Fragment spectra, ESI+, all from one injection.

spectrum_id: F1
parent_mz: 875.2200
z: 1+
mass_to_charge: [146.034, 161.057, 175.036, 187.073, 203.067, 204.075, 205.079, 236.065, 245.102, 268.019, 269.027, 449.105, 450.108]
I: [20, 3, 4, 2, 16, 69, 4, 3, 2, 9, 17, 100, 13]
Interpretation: Unassigned. RT 248 s.

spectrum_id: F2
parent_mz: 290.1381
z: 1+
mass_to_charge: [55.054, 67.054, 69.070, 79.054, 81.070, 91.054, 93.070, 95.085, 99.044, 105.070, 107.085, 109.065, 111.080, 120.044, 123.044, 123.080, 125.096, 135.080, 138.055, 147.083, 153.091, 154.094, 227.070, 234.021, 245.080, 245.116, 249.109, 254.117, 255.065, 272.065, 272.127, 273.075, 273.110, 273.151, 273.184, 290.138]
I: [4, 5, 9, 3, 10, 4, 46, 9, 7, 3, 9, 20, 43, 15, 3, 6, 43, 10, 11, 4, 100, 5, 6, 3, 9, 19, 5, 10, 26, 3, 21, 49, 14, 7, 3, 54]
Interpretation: Composition C16H20NO4+; not identified further. RT 253 s.
Peak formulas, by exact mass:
- 290.138 C16H20NO4+ (precursor)
- 272.127 C16H18NO3+ (H2O lost)
- 254.117 C16H16NO2+ (2 H2O lost)
- 245.080 C14H13O4+ (C2H7N lost)
- 227.070 C14H11O3+ (C2H9NO lost)
- 153.091 C9H13O2+
- 138.055 C7H8NO2+
- 135.080 C9H11O+
- 125.096 C8H13O+
- 123.080 C8H11O+
- 120.044 C7H6NO+
- 111.080 C7H11O+
- 109.065 C7H9O+
- 107.085 C8H11+
- 99.044 C5H7O2+
- 95.085 C7H11+
- 93.070 C7H9+
- 81.070 C6H9+
- 69.070 C5H9+
- 67.054 C5H7+

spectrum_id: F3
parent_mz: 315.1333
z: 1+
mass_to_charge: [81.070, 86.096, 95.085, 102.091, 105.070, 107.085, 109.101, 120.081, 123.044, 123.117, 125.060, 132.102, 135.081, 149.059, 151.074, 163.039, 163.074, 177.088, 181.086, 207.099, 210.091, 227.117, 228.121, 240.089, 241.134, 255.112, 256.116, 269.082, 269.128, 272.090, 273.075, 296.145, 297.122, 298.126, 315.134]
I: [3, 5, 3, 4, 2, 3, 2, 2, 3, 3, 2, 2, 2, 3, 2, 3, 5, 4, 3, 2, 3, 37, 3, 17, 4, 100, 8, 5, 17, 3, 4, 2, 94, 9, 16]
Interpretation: Likely formula C17H18N2O4 ([M+H]+, ion C17H19N2O4+). RT 255 s.
Peak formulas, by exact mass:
- 315.134 C17H19N2O4+ (precursor)
- 297.122 C17H17N2O3+ (H2O lost)
- 269.128 C16H17N2O2+ (CH2O2 lost)
- 255.112 C15H15N2O2+ (C2H4O2 lost)
- 240.089 C14H12N2O2+•
- 227.117 C14H15N2O+ (C3H4O3 lost)
- 163.074 C10H11O2+
- 102.091 C5H12NO+
- 86.096 C5H12N+

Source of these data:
Source: Alternaria
MS platform: Q Exactive
Sample: method: C18 reverse phase, positive ESI, Q Exactive; material: fungal culture extract; time: 3 weeks; extract: ethyl acetate
Dataset: Chemical and Genetic Fungal Diversity
Tags: LCMS, ALTERNARIA
Accession: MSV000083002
